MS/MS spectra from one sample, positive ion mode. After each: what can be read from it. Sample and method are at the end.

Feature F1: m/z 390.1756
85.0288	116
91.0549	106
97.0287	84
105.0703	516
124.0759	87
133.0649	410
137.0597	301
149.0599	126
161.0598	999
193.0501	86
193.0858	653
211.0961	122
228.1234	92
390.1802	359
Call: Formula C17H24O9, ion [M+NH4]+. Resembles Syringin (COc1cc(C=CCO)cc(OC)c1OC1OC(CO)C(O)C(O)C1O) but not peak for peak; possibly an isomer. (Organic oxygen compounds / Organooxygen compounds). Energy setting: 27.5.
Assigned peaks: 85.0288: C4H5O2+; 91.0549: C7H7+; 97.0287: C5H5O2+; 105.0703: C8H9+; 133.0649: C9H9O+; 149.0599: C9H9O2+; 161.0598: C10H9O2+; 193.0858: C11H13O3+ loss of C6H15NO6; 211.0961: C11H15O4+ loss of C6H13NO5; 390.1802: precursor

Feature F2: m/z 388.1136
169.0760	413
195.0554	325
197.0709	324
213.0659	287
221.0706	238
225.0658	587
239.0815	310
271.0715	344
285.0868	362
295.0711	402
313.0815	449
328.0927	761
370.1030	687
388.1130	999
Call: Likely formula C18H17N3O7 ([M+H]+, ion C18H18N3O7+). Confidence 0.93. Energy setting: 27.5.
Assigned peaks: 169.0760: C11H9N2+; 195.0554: C12H7N2O+ loss of C6H11NO6; 197.0709: C12H9N2O+ loss of C6H9NO6; 213.0659: C12H9N2O2+ loss of C6H9NO5; 221.0706: C14H9N2O+ loss of C4H9NO6; 225.0658: C13H9N2O2+ loss of C5H9NO5; 239.0815: C14H11N2O2+ loss of C4H7NO5; 271.0715: C14H11N2O4+ loss of C4H7NO3; 285.0868: C15H13N2O4+ loss of C3H5NO3; 295.0711: C16H11N2O4+ loss of C2H7NO3; 313.0815: C16H13N2O5+ loss of C2H5NO2; 328.0927: C16H14N3O5+ loss of C2H4O2; 370.1030: C18H16N3O6+ loss of H2O; 388.1130: precursor

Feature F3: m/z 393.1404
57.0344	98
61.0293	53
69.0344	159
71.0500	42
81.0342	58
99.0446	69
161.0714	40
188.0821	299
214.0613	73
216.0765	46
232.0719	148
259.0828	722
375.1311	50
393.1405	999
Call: Likely formula C17H20N4O7 ([M+H]+, ion C17H21N4O7+). Class: Pteridines and derivatives. Confidence 0.97. Energy setting: 27.5.
Possible structures for C17H20N4O7 [M+H]+ (probability): Cc1cc2c(nc3c(=O)[nH]c(=O)nc-3n2CC(O)C(O)C(O)CO)c(O)c1C (in silico) 0.12; COc1cc2c(cc1C)nc1c(=O)[nH]c(=O)nc-1n2CC(O)C(O)C(O)CO 0.05; Cc1cc2nc3c(=O)[nH]c(=O)nc-3n(CC(O)C(O)C(O)CO)c2cc1CO 0.04; Cc1cc2nc3c(=O)[nH]c(=O)nc-3n(CC(O)C(O)C(O)CO)c2c(O)c1C (in silico) 0.04; none of these 0.75
Assigned peaks: 57.0344: C3H5O+; 61.0293: C2H5O2+; 69.0344: C4H5O+; 71.0500: C4H7O+; 81.0342: C5H5O+; 99.0446: C5H7O2+; 161.0714: C9H9N2O+; 188.0821: C10H10N3O+; 214.0613: C11H8N3O2+ loss of C6H13NO5; 216.0765: C11H10N3O2+ loss of C6H11NO5; 232.0719: C11H10N3O3+ loss of C6H11NO4; 259.0828: C12H11N4O3+ loss of C5H10O4; 375.1311: C17H19N4O6+ loss of H2O; 393.1405: precursor

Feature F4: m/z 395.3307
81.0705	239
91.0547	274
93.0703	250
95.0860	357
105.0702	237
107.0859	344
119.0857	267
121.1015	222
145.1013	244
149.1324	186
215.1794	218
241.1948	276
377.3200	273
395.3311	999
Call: Ion formula C28H43O+; adduct and structure open. Class: Steroids and steroid derivatives. Confidence 1.00. Energy setting: 27.5.
Assigned peaks: 81.0705: C6H9+; 91.0547: C7H7+; 93.0703: C7H9+; 95.0860: C7H11+; 105.0702: C8H9+; 107.0859: C8H11+; 119.0857: C9H11+; 121.1015: C9H13+; 145.1013: C11H13+; 149.1324: C11H17+; 215.1794: C16H23+ loss of C12H20O; 241.1948: C18H25+ loss of C10H18O; 377.3200: C28H41+ loss of H2O; 395.3311: precursor

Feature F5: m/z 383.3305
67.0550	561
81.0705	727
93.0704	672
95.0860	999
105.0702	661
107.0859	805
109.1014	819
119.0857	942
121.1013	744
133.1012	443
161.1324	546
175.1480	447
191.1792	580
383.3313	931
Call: Ion formula C27H43O+; adduct and structure open. Class: Steroids and steroid derivatives. Confidence 1.00. Energy setting: 27.5.
Assigned peaks: 67.0550: C5H7+; 81.0705: C6H9+; 93.0704: C7H9+; 95.0860: C7H11+; 105.0702: C8H9+; 107.0859: C8H11+; 109.1014: C8H13+; 119.0857: C9H11+; 121.1013: C9H13+; 133.1012: C10H13+; 161.1324: C12H17+; 175.1480: C13H19+; 191.1792: C14H23+ loss of C13H20O; 383.3313: precursor

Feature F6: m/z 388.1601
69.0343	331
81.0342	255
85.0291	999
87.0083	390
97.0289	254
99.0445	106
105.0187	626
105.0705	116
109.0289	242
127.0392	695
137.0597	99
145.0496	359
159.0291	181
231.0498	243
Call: Likely formula C17H22O9 ([M+NH4]+, ion C17H26NO9+). Class: Organooxygen compounds. Confidence 0.99. Energy setting: 27.5.
Possible structures for C17H22O9 [M+NH4]+ (probability): O=C(O)CC(=O)OCC1OC(OCCc2ccccc2)C(O)C(O)C1O (in silico) 0.15; none of these 0.85
Assigned peaks: 69.0343: C4H5O+; 81.0342: C5H5O+; 85.0291: C4H5O2+; 87.0083: C3H3O3+; 97.0289: C5H5O2+; 99.0445: C5H7O2+; 105.0187: C3H5O4+; 105.0705: C8H9+; 109.0289: C6H5O2+; 127.0392: C6H7O3+; 137.0597: C8H9O2+; 145.0496: C6H9O4+; 159.0291: C6H7O5+; 231.0498: C9H11O7+ loss of C8H15NO2

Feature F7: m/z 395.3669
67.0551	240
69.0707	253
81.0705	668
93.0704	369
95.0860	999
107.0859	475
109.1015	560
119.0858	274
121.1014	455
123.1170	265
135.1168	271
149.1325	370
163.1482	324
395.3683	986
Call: Ion formula C29H47+; adduct and structure open. Class: Steroids and steroid derivatives. Confidence 0.99. Energy setting: 27.5.
Assigned peaks: 67.0551: C5H7+; 69.0707: C5H9+; 81.0705: C6H9+; 93.0704: C7H9+; 95.0860: C7H11+; 107.0859: C8H11+; 109.1015: C8H13+; 119.0858: C9H11+; 121.1014: C9H13+; 123.1170: C9H15+; 135.1168: C10H15+; 149.1325: C11H17+; 163.1482: C12H19+; 395.3683: precursor

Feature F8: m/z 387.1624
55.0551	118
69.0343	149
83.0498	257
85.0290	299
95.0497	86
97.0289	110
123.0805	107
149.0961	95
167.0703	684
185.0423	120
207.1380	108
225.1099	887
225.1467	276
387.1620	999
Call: Likely formula C16H28O9 ([M+Na]+, ion C16H28NaO9+). Confidence 0.96. Energy setting: 27.5.
Assigned peaks: 55.0551: C4H7+; 69.0343: C4H5O+; 83.0498: C5H7O+; 85.0290: C4H5O2+; 95.0497: C6H7O+; 97.0289: C5H5O2+; 123.0805: C8H11O+; 149.0961: C10H13O+; 167.0703: C9H11O3+; 185.0423: C6H10NaO5+; 207.1380: C13H19O2+ loss of C3H9NaO7; 225.1099: C10H18NaO4+ loss of C6H10O5; 225.1467: C11H22NaO3+ loss of C5H6O6; 387.1620: precursor

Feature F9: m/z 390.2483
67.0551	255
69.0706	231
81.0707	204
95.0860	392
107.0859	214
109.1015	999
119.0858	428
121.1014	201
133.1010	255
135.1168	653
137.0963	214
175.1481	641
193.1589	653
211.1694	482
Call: Likely formula C19H32O7 ([M+NH4]+, ion C19H36NO7+). Class: Fatty Acyls. Confidence 0.98. Energy setting: 27.5.
Assigned peaks: 67.0551: C5H7+; 69.0706: C5H9+; 81.0707: C6H9+; 95.0860: C7H11+; 107.0859: C8H11+; 109.1015: C8H13+; 119.0858: C9H11+; 121.1014: C9H13+; 133.1010: C10H13+; 135.1168: C10H15+; 137.0963: C9H13O+; 175.1481: C13H19+; 193.1589: C13H21O+ loss of C6H15NO6; 211.1694: C13H23O2+ loss of C6H13NO5

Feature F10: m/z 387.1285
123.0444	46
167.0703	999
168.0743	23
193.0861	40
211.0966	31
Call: Ion formula C17H23O10+; adduct and structure open. Confidence 0.98. Energy setting: 27.5.
Assigned peaks: 123.0444: C7H7O2+; 167.0703: C9H11O3+; 193.0861: C11H13O3+ loss of C6H10O7

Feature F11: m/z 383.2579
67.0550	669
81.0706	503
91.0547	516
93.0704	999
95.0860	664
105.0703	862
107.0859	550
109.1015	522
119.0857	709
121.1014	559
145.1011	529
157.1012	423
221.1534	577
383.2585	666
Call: Likely formula C25H34O3 ([M+H]+, ion C25H35O3+). Class: Prenol lipids. Confidence 0.74. Energy setting: 27.5.
Possible structures for C25H34O3 [M+H]+ (probability): 5,6-epoxy-3-hydroxy-5,6-dihydro-12'-apo-beta-caroten-12'-al, CC(C=O)=CC=CC=C(C)C=CC=C(C)C=CC12OC1(C)CC(O)CC2(C)C 0.25; CC(C=O)=CC=CC=C(C)C=CC=C(C)C=C=C1C(C)(C)CC(O)CC1(C)O 0.04; CC(C=CC=C(C)C=CC1=C(C)C(=O)C(O)CC1(C)C)=CC=CC=C(C)CO (in silico) 0.03; none of these 0.68
Assigned peaks: 67.0550: C5H7+; 81.0706: C6H9+; 91.0547: C7H7+; 93.0704: C7H9+; 95.0860: C7H11+; 105.0703: C8H9+; 107.0859: C8H11+; 109.1015: C8H13+; 119.0857: C9H11+; 121.1014: C9H13+; 145.1011: C11H13+; 157.1012: C12H13+; 221.1534: C14H21O2+ loss of C11H14O; 383.2585: precursor

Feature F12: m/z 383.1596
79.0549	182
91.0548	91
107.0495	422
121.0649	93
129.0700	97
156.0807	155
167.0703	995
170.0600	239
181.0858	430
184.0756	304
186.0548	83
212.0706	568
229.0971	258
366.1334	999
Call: Ion C21H23N2O5+; neutral C21H22N2O5, RDBE 12; structure open. Energy setting: 27.5.
Assigned peaks: 79.0549: C6H7+; 91.0548: C7H7+; 107.0495: C7H7O+; 121.0649: C8H9O+; 129.0700: C10H9+; 156.0807: C11H10N+; 167.0703: C9H11O3+; 170.0600: C11H8NO+; 181.0858: C10H13O3+; 184.0756: C12H10NO+ loss of C9H13NO4; 186.0548: C11H8NO2+ loss of C10H15NO3; 212.0706: C13H10NO2+ loss of C8H13NO3; 229.0971: C13H13N2O2+ loss of C8H10O3; 366.1334: C21H20NO5+ loss of NH3

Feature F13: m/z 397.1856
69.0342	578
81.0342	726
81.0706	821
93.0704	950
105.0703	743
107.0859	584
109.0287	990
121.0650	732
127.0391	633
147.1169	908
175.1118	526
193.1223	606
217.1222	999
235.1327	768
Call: Ion formula C20H29O8+; adduct and structure open. Confidence 0.99. Energy setting: 27.5.
Assigned peaks: 69.0342: C4H5O+; 81.0342: C5H5O+; 81.0706: C6H9+; 93.0704: C7H9+; 105.0703: C8H9+; 107.0859: C8H11+; 109.0287: C6H5O2+; 121.0650: C8H9O+; 127.0391: C6H7O3+; 147.1169: C11H15+; 175.1118: C12H15O+; 193.1223: C12H17O2+; 217.1222: C14H17O2+ loss of C6H12O6; 235.1327: C14H19O3+ loss of C6H10O5

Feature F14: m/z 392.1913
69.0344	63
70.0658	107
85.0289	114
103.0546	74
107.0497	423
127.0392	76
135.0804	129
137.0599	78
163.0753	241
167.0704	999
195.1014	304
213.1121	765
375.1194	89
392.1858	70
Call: Likely formula C17H26O9 ([M+NH4]+, ion C17H30NO9+). Class: Organooxygen compounds. Confidence 0.98. Energy setting: 27.5.
Possible structures for C17H26O9 [M+NH4]+ (probability): Dihydrosyringin, COc1cc(CCCO)cc(OC)c1OC1OC(CO)C(O)C(O)C1O 0.47; none of these 0.53
Assigned peaks: 69.0344: C4H5O+; 85.0289: C4H5O2+; 103.0546: C8H7+; 107.0497: C7H7O+; 127.0392: C6H7O3+; 135.0804: C9H11O+; 137.0599: C8H9O2+; 163.0753: C10H11O2+; 167.0704: C9H11O3+; 195.1014: C11H15O3+ loss of C6H15NO6; 213.1121: C11H17O4+ loss of C6H13NO5

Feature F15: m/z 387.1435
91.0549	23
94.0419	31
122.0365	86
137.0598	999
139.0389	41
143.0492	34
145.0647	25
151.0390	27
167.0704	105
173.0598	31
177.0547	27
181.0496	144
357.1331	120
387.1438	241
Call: Ion formula C21H23O7+; adduct and structure open. Confidence 1.00. Energy setting: 27.5.
Assigned peaks: 137.0598: C8H9O2+; 139.0389: C7H7O3+; 167.0704: C9H11O3+; 181.0496: C9H9O4+; 357.1331: C20H21O6+ loss of CH2O; 387.1438: precursor

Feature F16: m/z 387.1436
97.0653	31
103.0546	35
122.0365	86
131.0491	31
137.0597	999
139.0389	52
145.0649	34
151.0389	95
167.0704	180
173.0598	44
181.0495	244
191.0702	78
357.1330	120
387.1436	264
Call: Ion formula C21H23O7+; adduct and structure open. Confidence 1.00. Energy setting: 27.5.
Assigned peaks: 137.0597: C8H9O2+; 139.0389: C7H7O3+; 151.0389: C8H7O3+; 167.0704: C9H11O3+; 173.0598: C11H9O2+; 181.0495: C9H9O4+; 191.0702: C11H11O3+ loss of C10H12O4; 357.1330: C20H21O6+ loss of CH2O; 387.1436: precursor

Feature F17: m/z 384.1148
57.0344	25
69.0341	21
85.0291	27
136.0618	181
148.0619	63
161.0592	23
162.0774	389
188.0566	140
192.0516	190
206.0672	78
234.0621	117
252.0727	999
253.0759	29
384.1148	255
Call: Neutral formula C14H17N5O8 ([M+H]+); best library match S-N6-succinyladenosine, SMILES n1(C2OC(CO)C(O)C2O)cnc2c(NC(CC(=O)O)C(=O)O)ncnc21. Regioisomers cannot be ruled out by MS2. Class: Purine nucleosides. Energy setting: 27.5.
Assigned peaks: 85.0291: C4H5O2+; 136.0618: C5H6N5+ protonated adenine; 148.0619: C6H6N5+; 162.0774: C7H8N5+; 188.0566: C8H6N5O+ loss of C6H12O7; 192.0516: C7H6N5O2+ loss of C7H12O6; 206.0672: C8H8N5O2+ loss of C6H10O6; 252.0727: C9H10N5O4+ loss of C5H8O4; 384.1148: precursor

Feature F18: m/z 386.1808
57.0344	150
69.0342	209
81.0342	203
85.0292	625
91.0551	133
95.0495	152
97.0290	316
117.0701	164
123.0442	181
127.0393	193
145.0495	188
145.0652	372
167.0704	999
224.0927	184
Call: Ion formula C18H28NO8+; adduct and structure open. Confidence 0.98. Energy setting: 27.5.
Assigned peaks: 57.0344: C3H5O+; 69.0342: C4H5O+; 81.0342: C5H5O+; 85.0292: C4H5O2+; 91.0551: C7H7+; 95.0495: C6H7O+; 97.0290: C5H5O2+; 117.0701: C9H9+; 123.0442: C7H7O2+; 127.0393: C6H7O3+; 145.0495: C6H9O4+; 145.0652: C10H9O+; 167.0704: C9H11O3+; 224.0927: C11H14NO4+ loss of C7H14O4

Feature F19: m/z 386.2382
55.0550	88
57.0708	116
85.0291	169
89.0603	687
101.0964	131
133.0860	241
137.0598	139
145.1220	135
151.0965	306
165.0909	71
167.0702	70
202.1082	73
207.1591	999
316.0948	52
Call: Likely formula C16H32O9 ([M+NH4]+, ion C16H36NO9+). Class: Organooxygen compounds. Confidence 0.98. Energy setting: 27.5.
Possible structures for C16H32O9 [M+NH4]+ (probability): CCCCOCCOCCOCCOC1OC(CO)C(O)C(O)C1O (in silico) 0.22; none of these 0.78
Assigned peaks: 55.0550: C4H7+; 57.0708: C4H9+; 85.0291: C4H5O2+; 89.0603: C4H9O2+; 101.0964: C6H13O+; 133.0860: C6H13O3+; 137.0598: C8H9O2+; 145.1220: C8H17O2+; 151.0965: C6H15O4+; 165.0909: C10H13O2+; 167.0702: C9H11O3+; 202.1082: C9H16NO4+ loss of C7H20O5; 207.1591: C10H23O4+ loss of C6H13NO5

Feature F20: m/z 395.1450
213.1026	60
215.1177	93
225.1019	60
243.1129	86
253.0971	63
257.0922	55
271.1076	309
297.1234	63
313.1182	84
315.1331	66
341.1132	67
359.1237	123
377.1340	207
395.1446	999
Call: Likely formula C18H22N2O8 ([M+H]+, ion C18H23N2O8+). Confidence 0.93. Energy setting: 27.5.
Assigned peaks: 213.1026: C13H13N2O+ loss of C5H10O7; 215.1177: C13H15N2O+ loss of C5H8O7; 225.1019: C14H13N2O+ loss of C4H10O7; 243.1129: C14H15N2O2+ loss of C4H8O6; 253.0971: C15H13N2O2+ loss of C3H10O6; 257.0922: C14H13N2O3+ loss of C4H10O5; 271.1076: C15H15N2O3+ loss of C3H8O5; 297.1234: C17H17N2O3+ loss of CH6O5; 313.1182: C17H17N2O4+ loss of CH6O4; 341.1132: C18H17N2O5+ loss of 3 H2O; 359.1237: C18H19N2O6+ loss of 2 H2O; 377.1340: C18H21N2O7+ loss of H2O; 395.1446: precursor

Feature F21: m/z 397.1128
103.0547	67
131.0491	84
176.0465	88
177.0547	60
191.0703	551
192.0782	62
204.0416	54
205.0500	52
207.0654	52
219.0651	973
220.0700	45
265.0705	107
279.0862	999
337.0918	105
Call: Likely formula C18H20O10 ([M+H]+, ion C18H21O10+). Confidence 0.77. Energy setting: 27.5.
Assigned peaks: 103.0547: C8H7+; 131.0491: C9H7O+; 177.0547: C10H9O3+; 191.0703: C11H11O3+; 205.0500: C11H9O4+ loss of C7H12O6; 207.0654: C11H11O4+ loss of C7H10O6; 219.0651: C12H11O4+ loss of C6H10O6; 265.0705: C13H13O6+ loss of C5H8O4; 279.0862: C14H15O6+ loss of C4H6O4; 337.0918: C16H17O8+ loss of C2H4O2

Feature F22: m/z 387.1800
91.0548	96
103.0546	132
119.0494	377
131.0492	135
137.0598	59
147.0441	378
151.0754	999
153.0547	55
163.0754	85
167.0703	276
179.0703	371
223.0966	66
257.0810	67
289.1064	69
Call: Ion formula C22H27O6+; adduct and structure open. Confidence 0.99. Energy setting: 27.5.
Assigned peaks: 91.0548: C7H7+; 103.0546: C8H7+; 119.0494: C8H7O+; 131.0492: C9H7O+; 137.0598: C8H9O2+; 147.0441: C9H7O2+; 151.0754: C9H11O2+; 153.0547: C8H9O3+; 163.0754: C10H11O2+; 167.0703: C9H11O3+; 179.0703: C10H11O3+; 223.0966: C12H15O4+ loss of C10H12O2; 257.0810: C15H13O4+ loss of C7H14O2; 289.1064: C16H17O5+ loss of C6H10O

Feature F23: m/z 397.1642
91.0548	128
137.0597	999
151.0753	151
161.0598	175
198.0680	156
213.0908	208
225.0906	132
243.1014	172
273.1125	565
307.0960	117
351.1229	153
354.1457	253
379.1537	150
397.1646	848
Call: Ion formula C23H25O6+; adduct and structure open. Confidence 0.98. Energy setting: 27.5.
Assigned peaks: 91.0548: C7H7+; 137.0597: C8H9O2+; 151.0753: C9H11O2+; 161.0598: C10H9O2+; 198.0680: C13H10O2+•; 213.0908: C14H13O2+ loss of C9H12O4; 225.0906: C15H13O2+ loss of C8H12O4; 243.1014: C15H15O3+ loss of C8H10O3; 273.1125: C16H17O4+ loss of C7H8O2; 307.0960: C19H15O4+ loss of C4H10O2; 351.1229: C21H19O5+ loss of C2H6O; 354.1457: C21H22O5+•; 379.1537: C23H23O5+ loss of H2O; 397.1646: precursor

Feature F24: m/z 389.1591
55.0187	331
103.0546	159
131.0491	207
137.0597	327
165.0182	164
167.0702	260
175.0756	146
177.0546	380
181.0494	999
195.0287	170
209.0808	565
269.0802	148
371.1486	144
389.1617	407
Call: Likely formula C21H24O7 ([M+H]+, ion C21H25O7+). Class: Furanoid lignans. Confidence 0.73. Energy setting: 27.5.
Possible structures for C21H24O7 [M+H]+ (probability): Medioresil, COc1cc(C2OCC3C(c4cc(OC)c(O)c(OC)c4)OCC23)ccc1O 0.12; COc1cc(CC2COCC2C(=O)c2cc(OC)c(O)c(OC)c2)ccc1O (in silico) 0.11; none of these 0.77
Assigned peaks: 55.0187: C3H3O+; 103.0546: C8H7+; 131.0491: C9H7O+; 137.0597: C8H9O2+; 165.0182: C8H5O4+; 167.0702: C9H11O3+; 175.0756: C11H11O2+; 177.0546: C10H9O3+; 181.0494: C9H9O4+; 195.0287: C9H7O5+ loss of C12H18O2; 209.0808: C11H13O4+ loss of C10H12O3; 269.0802: C16H13O4+ loss of C5H12O3; 371.1486: C21H23O6+ loss of H2O; 389.1617: precursor

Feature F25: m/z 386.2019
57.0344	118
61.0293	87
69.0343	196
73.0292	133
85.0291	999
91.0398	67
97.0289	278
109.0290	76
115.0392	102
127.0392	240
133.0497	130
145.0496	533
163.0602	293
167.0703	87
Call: Likely formula C15H28O10 ([M+NH4]+, ion C15H32NO10+). Confidence 0.97. Energy setting: 27.5.
Possible structures for C15H28O10 [M+NH4]+ (probability): CCCCOC1OC(COC2OCC(O)C(O)C2O)C(O)C(O)C1O (in silico) 0.07; CCC(C)OC1OC(COC2OCC(O)C(O)C2O)C(O)C(O)C1O (in silico) 0.05; CC(C)COC1OC(COC2OCC(O)C(O)C2O)C(O)C(O)C1O (in silico) 0.04; none of these 0.84
Assigned peaks: 57.0344: C3H5O+; 61.0293: C2H5O2+; 69.0343: C4H5O+; 73.0292: C3H5O2+; 85.0291: C4H5O2+; 91.0398: C3H7O3+; 97.0289: C5H5O2+; 109.0290: C6H5O2+; 115.0392: C5H7O3+; 127.0392: C6H7O3+; 133.0497: C5H9O4+; 145.0496: C6H9O4+; 163.0602: C6H11O5+; 167.0703: C9H11O3+

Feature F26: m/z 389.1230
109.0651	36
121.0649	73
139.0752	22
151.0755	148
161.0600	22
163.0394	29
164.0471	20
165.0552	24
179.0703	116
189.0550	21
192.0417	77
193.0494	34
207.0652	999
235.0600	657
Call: Likely formula C20H20O8 ([M+H]+, ion C20H21O8+). Confidence 0.92. Energy setting: 27.5.
Possible structures for C20H20O8 [M+H]+ (probability): bis(2,6-dimethoxyphenyl) (E)-but-2-enedioate, COc1cccc(OC)c1OC(=O)C=CC(=O)Oc1c(OC)cccc1OC 0.18; bis(3,4-dimethoxyphenyl) (E)-but-2-enedioate, COc1ccc(OC(=O)C=CC(=O)Oc2ccc(OC)c(OC)c2)cc1OC 0.08; COc1cc(C2CC(=O)Oc3cc(OC)c(C=O)c(OC)c32)cc(OC)c1O (in silico) 0.03; none of these 0.71
Assigned peaks: 121.0649: C8H9O+; 151.0755: C9H11O2+; 179.0703: C10H11O3+; 207.0652: C11H11O4+ loss of C9H10O4; 235.0600: C12H11O5+ loss of C8H10O3

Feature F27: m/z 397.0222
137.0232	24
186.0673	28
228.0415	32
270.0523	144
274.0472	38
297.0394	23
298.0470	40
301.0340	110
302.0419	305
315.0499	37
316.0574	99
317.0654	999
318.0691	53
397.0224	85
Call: Likely formula C16H12O10S ([M+H]+, ion C16H13O10S+). Class: Flavonoids. Confidence 0.97. Energy setting: 27.5.
Assigned peaks: 270.0523: C15H10O5+•; 301.0340: C15H9O7+ loss of CH4O3S; 302.0419: C15H10O7+•; 317.0654: C16H13O7+ loss of SO3; 397.0224: precursor

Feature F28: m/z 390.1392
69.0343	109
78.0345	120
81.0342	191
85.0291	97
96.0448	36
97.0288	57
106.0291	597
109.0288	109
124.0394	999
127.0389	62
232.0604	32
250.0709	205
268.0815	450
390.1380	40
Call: Likely formula C16H23NO10 ([M+H]+, ion C16H24NO10+). Confidence 0.98. Energy setting: 27.5.
Possible structures for C16H23NO10 [M+H]+ (probability): O=C(OCC1OC(OCC(O)C(O)CO)C(O)C(O)C1O)c1cccnc1 (in silico) 0.22; none of these 0.78
Assigned peaks: 69.0343: C4H5O+; 78.0345: C5H4N+; 81.0342: C5H5O+; 85.0291: C4H5O2+; 97.0288: C5H5O2+; 106.0291: C6H4NO+; 109.0288: C6H5O2+; 124.0394: C6H6NO2+; 127.0389: C6H7O3+; 268.0815: C12H14NO6+ loss of C4H10O4; 390.1380: precursor

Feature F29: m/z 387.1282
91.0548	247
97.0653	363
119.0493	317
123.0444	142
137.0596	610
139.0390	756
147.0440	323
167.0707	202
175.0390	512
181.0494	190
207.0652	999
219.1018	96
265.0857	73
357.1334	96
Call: Likely formula C17H22O10 ([M+H]+, ion C17H23O10+). Class: Cinnamic acids and derivatives. Confidence 0.97. Energy setting: 27.5.
Possible structures for C17H22O10 [M+H]+ (probability): sinapoyl glucose, COc1cc(C=CC(=O)C(=O)C(O)C(O)C(O)C(O)CO)cc(OC)c1O 0.26; COc1cc(C=CC(=O)C2(O)OC(CO)C(O)C(O)C2O)cc(OC)c1O 0.07; Sinapoylhexoside, COc1cc(C=CC(=O)OC2OC(CO)C(O)C(O)C2O)cc(OC)c1O 0.04; COc1cc(C=CC(=O)OCC(O)C(O)C(O)C(O)C=O)cc(OC)c1O 0.03; none of these 0.60
Assigned peaks: 91.0548: C7H7+; 97.0653: C6H9O+; 119.0493: C8H7O+; 123.0444: C7H7O2+; 137.0596: C8H9O2+; 139.0390: C7H7O3+; 147.0440: C9H7O2+; 167.0707: C9H11O3+; 175.0390: C10H7O3+; 181.0494: C9H9O4+; 207.0652: C11H11O4+ loss of C6H12O6; 219.1018: C13H15O3+ loss of C4H8O7

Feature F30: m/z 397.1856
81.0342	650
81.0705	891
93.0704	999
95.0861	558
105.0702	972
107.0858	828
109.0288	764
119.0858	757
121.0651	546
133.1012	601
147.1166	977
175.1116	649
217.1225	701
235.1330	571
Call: Ion formula C20H29O8+; adduct and structure open. Confidence 0.99. Energy setting: 27.5.
Assigned peaks: 81.0342: C5H5O+; 81.0705: C6H9+; 93.0704: C7H9+; 95.0861: C7H11+; 105.0702: C8H9+; 107.0858: C8H11+; 109.0288: C6H5O2+; 119.0858: C9H11+; 121.0651: C8H9O+; 133.1012: C10H13+; 147.1166: C11H15+; 175.1116: C12H15O+; 217.1225: C14H17O2+ loss of C6H12O6; 235.1330: C14H19O3+ loss of C6H10O5

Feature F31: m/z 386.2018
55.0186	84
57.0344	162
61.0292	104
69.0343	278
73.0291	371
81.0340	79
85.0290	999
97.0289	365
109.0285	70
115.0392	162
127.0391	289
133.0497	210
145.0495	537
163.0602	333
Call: Likely formula C15H28O10 ([M+NH4]+, ion C15H32NO10+). Confidence 0.99. Energy setting: 27.5.
Assigned peaks: 55.0186: C3H3O+; 57.0344: C3H5O+; 61.0292: C2H5O2+; 69.0343: C4H5O+; 73.0291: C3H5O2+; 81.0340: C5H5O+; 85.0290: C4H5O2+; 97.0289: C5H5O2+; 109.0285: C6H5O2+; 115.0392: C5H7O3+; 127.0391: C6H7O3+; 133.0497: C5H9O4+; 145.0495: C6H9O4+; 163.0602: C6H11O5+

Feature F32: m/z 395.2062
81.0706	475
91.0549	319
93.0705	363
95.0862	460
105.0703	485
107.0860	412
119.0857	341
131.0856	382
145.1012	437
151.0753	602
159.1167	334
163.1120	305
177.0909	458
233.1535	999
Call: Likely formula C21H30O7 ([M+H]+, ion C21H31O7+). Confidence 0.82. Energy setting: 27.5.
Assigned peaks: 81.0706: C6H9+; 91.0549: C7H7+; 93.0705: C7H9+; 95.0862: C7H11+; 105.0703: C8H9+; 107.0860: C8H11+; 119.0857: C9H11+; 131.0856: C10H11+; 145.1012: C11H13+; 151.0753: C9H11O2+; 159.1167: C12H15+; 163.1120: C11H15O+; 177.0909: C11H13O2+; 233.1535: C15H21O2+ loss of C6H10O5

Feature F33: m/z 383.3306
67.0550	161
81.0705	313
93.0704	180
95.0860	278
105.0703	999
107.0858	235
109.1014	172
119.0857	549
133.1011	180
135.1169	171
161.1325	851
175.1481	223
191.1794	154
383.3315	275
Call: Ion formula C27H43O+; adduct and structure open. Class: Steroids and steroid derivatives. Confidence 1.00. Energy setting: 27.5.
Assigned peaks: 67.0550: C5H7+; 81.0705: C6H9+; 93.0704: C7H9+; 95.0860: C7H11+; 105.0703: C8H9+; 107.0858: C8H11+; 109.1014: C8H13+; 119.0857: C9H11+; 133.1011: C10H13+; 135.1169: C10H15+; 161.1325: C12H17+; 175.1481: C13H19+; 191.1794: C14H23+ loss of C13H20O; 383.3315: precursor

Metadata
Organism listed for the study: Carya illinoinensis
Mass spectrometer: Q Exactive
Dataset: Reference metabolome of Carya illinoinensis, several tissues, redundant spectra removed
